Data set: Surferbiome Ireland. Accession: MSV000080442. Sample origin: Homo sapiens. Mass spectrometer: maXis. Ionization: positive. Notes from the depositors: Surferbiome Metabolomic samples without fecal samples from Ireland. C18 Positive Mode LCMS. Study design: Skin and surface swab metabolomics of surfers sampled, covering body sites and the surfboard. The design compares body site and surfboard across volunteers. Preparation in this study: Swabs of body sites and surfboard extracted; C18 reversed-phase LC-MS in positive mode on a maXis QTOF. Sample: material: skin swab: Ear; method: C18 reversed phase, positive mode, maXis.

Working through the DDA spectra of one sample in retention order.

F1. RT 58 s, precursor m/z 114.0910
85.065:83 = C5H9O+ loss of CH3N
89.969:39
95.083:51
97.064:141 = C6H9O+ loss of NH3
100.977:7
114.091:999 = C6H12NO+ precursor
ID: Ion formula C6H12NO+; adduct and structure open.

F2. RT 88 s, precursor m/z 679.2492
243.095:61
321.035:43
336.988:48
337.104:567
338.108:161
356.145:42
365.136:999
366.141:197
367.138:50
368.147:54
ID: C27H43N4O14S+ fits the precursor and fragments; [M+H]+ of C27H42N4O14S. Structure not assigned.

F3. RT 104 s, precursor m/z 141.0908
82.026:109
95.086:174 = C7H11+ loss of CH2O2
97.065:617 = C6H9O+ loss of C2H4O
97.102:68 = C7H13+ loss of CO2
106.111:71
113.090:68
117.043:62
118.012:84
119.034:94
123.081:125 = C8H11O+ loss of H2O
123.113:65
124.084:69
132.100:93
141.091:999 = C8H13O2+ precursor
ID: Ion formula C8H13O2+; adduct and structure open.

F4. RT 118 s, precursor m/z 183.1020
95.085:49 = C7H11+ loss of C3H4O3
97.064:60 = C6H9O+ loss of C4H6O2
99.043:101
101.061:52
123.082:134
125.059:286 = C7H9O2+ loss of C3H6O
133.027:42
137.096:136 = C9H13O+ loss of CH2O2
141.091:61 = C8H13O2+ loss of C2H2O
155.106:132 = C9H15O2+ loss of CO
165.091:481 = C10H13O2+ loss of H2O
166.096:81
167.107:84
183.102:999 = C10H15O3+ precursor
ID: Likely formula C10H14O3 ([M+H]+, ion C10H15O3+).

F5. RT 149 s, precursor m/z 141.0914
80.946:110
81.067:217
95.049:341 = C6H7O+ loss of C2H6O
95.085:327 = C7H11+ loss of CH2O2
97.065:256 = C6H9O+ loss of C2H4O
105.068:199
123.052:242
123.080:803 = C8H11O+ loss of H2O
124.084:203
137.933:139
141.091:999 = C8H13O2+ precursor
ID: Ion formula C8H13O2+; adduct and structure open. Possibly formed in the source.

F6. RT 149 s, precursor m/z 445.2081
193.087:68
211.111:44 = C15H15O+
247.133:179 = C15H19O3+ loss of C6H14O7
265.144:999 = C15H21O4+ loss of C6H12O6
266.150:172
267.147:47
ID: C21H32O10, [M+H]+: O1C(CO)C(O)C(O)C(O)C1OC1CC2(C)COC(C)(C1)C2(O)C=CC(C)=CC(=O)O or an isomer (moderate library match).

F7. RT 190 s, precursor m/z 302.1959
125.058:79
141.092:80 = C8H13O2+ loss of C7H15NO3
163.110:125
167.107:100 = C10H15O2+ loss of C5H13NO3
191.104:68
197.117:80 = C11H17O3+ loss of C4H11NO2
207.138:118 = C13H19O2+ loss of C2H9NO3
209.117:397 = C12H17O3+ loss of C3H11NO2
231.139:87 = C15H19O2+ loss of H9NO3
249.150:230 = C15H21O3+ loss of 2 H2O + NH3
251.163:120
267.159:999 = C15H23O4+ loss of H2O + NH3
268.162:219
302.194:158 = C15H28NO5+ precursor
ID: Likely formula C15H24O5 ([M+NH4]+, ion C15H28NO5+).

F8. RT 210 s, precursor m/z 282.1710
99.043:188 = C5H7O2+ loss of C10H17NO2
109.061:116
110.060:121 = C6H8NO+ loss of C9H16O3
111.067:504
112.075:999 = C6H10NO+ loss of C9H14O3
125.095:122 = C8H13O+ loss of C7H11NO3
153.091:134 = C9H13O2+ loss of C6H11NO2
171.100:198
221.118:107 = C13H17O3+ loss of C2H7NO
229.125:104
263.121:105
264.161:347 = C15H22NO3+ loss of H2O
265.145:225 = C15H21O4+ loss of NH3
282.171:997 = C15H24NO4+ precursor
ID: Likely formula C15H23NO4 ([M+H]+, ion C15H24NO4+).
Structure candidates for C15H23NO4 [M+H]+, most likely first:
- 0.43 Cycloheximide, CC1CC(C)C(=O)C(C(O)CC2CC(=O)NC(=O)C2)C1
- 0.03 11-azaartemisinin, CC1CCC2C(C)C(O)=NC3OC4(C)CCC1C32OO4
- 0.54 none of these

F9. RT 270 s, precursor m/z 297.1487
107.049:999 = C7H7O+ loss of C12H14O2
108.055:93
123.080:107 = C8H11O+ loss of C11H10O2
125.062:66
133.066:257 = C9H9O+ loss of C10H12O2
175.066:86
222.124:90
261.181:73
266.165:77
271.144:69
278.221:79
279.194:151
295.226:119
297.144:93
ID: Ion formula C19H21O3+; adduct and structure open.
Structure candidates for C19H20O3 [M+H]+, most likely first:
- 0.19 Platyphyllenone, O=C(C=CCCc1ccc(O)cc1)CCc1ccc(O)cc1
- 0.81 none of these

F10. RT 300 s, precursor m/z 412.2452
95.086:114 = C7H11+
109.100:96 = C8H13+
122.096:165 = C8H12N+
127.111:99 = C8H15O+
128.081:101
163.070:100
199.119:80
209.118:80 = C12H17O3+
211.128:106
271.228:999 = C16H31O3+ loss of C2H8NO4P
272.228:133
377.266:84
395.291:91
412.250:103 = C18H39NO7P+ precursor
ID: [M+H]+ of LPE 13:0, C18H38NO7P (rule-based lipid annotation). Branching and the place of the chain on the backbone are not determined.

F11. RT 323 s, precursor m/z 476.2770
93.070:89 = C7H9+
109.063:78
139.074:93
181.086:95 = C10H13O3+
212.032:65 = C5H11NO6P+
233.079:169
247.163:84
287.201:69
304.264:81 = C20H34NO+ loss of C3H9O6P
305.269:77 = C17H37O4+ loss of C6H6NO3P
335.258:999 = C21H35O3+ loss of C2H8NO4P
336.261:167
461.308:64
476.277:222 = C23H43NO7P+ precursor
ID: Fragments are those of a lysophosphatidylethanolamine. Mass fits LPE 18:3, C23H42NO7P, as [M+H]+. Double-bond position and branching are not determined.

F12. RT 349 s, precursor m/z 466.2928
95.087:56
121.103:53
135.115:48
155.009:103
198.054:77
277.211:47
294.277:174
295.278:61
325.274:999 = C20H37O3+ loss of C2H8NO4P
326.277:136
405.234:118
448.285:249 = C22H43NO6P+ loss of H2O
451.327:80
466.294:606 = C22H45NO7P+ precursor
ID: Fragments are those of a lysophosphatidylethanolamine. Mass fits LPE 17:1, C22H44NO7P, as [M+H]+. Double-bond position and branching are not determined.

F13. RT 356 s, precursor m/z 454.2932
155.010:51 = C3H8O5P+
198.052:50 = C5H13NO5P+
216.064:55
282.280:207 = C18H36NO+ loss of C3H9O6P
283.282:84
313.274:999 = C19H37O3+ loss of C2H8NO4P
314.278:265
393.240:83 = C19H38O6P+ loss of C2H7NO
436.285:285 = C21H43NO6P+ loss of H2O
437.288:94
454.293:423 = C21H45NO7P+ precursor
ID: [M+H]+ of LPE 16:0, C21H44NO7P (rule-based lipid annotation). Branching and the place of the chain on the backbone are not determined.

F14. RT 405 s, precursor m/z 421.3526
85.100:148 = C6H13+
89.060:233
107.070:89
113.132:79 = C8H17+
133.086:669
134.089:71
151.100:67
177.113:177
183.211:88 = C13H27+
195.122:88 = C8H19O5+
239.150:866 = C10H23O6+ loss of C13H26
240.153:103
315.288:75
421.354:999 = C23H49O6+ precursor
ID: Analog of Laureth-5 (CCCCCCCCCCCCOCCOCCOCCOCCOCCO); mass difference +14.0157, +CH2. So [M+H]+ of C23H48O6. The scaffold is a hypothesis.

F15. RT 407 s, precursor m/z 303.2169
89.023:427 = C3H5O3+
145.086:999 = C7H13O3+ loss of C9H18O2
146.089:85
201.148:201 = C11H21O3+ loss of C5H10O2
219.159:57 = C11H23O4+ loss of C5H8O
303.215:52 = C16H31O5+ precursor
ID: Likely formula C16H30O5 ([M+H]+, ion C16H31O5+).
Structure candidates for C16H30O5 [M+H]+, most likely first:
- 0.50 dibutyl 2-butoxybutanedioate, CCCCOC(=O)CC(OCCCC)C(=O)OCCCC
- 0.15 bis(2-methylpropyl) 2-(2-methylpropoxy)butanedioate, CC(C)COC(=O)CC(OCC(C)C)C(=O)OCC(C)C
- 0.35 none of these

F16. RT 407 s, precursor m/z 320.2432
87.864:43
89.022:368 = C3H5O3+
145.086:999 = C7H13O3+ loss of C9H21NO2
146.090:87
173.080:54 = C8H13O4+ loss of C8H21NO
201.148:490 = C11H21O3+ loss of C5H13NO2
219.159:90 = C11H23O4+ loss of C5H11NO
229.146:81
247.148:49
277.093:46
303.218:436 = C16H31O5+ loss of NH3
304.221:79
318.207:153
ID: Likely formula C16H30O5 ([M+NH4]+, ion C16H34NO5+).

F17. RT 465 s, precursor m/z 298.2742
97.102:80 = C7H13+
125.133:91 = C9H17+ loss of C9H19NO2
179.140:80
215.211:91
221.230:120
233.227:92 = C17H29+ loss of CH7NO2
239.238:316 = C16H31O+ loss of C2H5NO
240.241:234
247.125:81
257.249:999 = C16H33O2+ loss of C2H3N
258.252:289
275.258:182
279.226:93
283.156:81
ID: Ion formula C18H36NO2+; adduct and structure open.
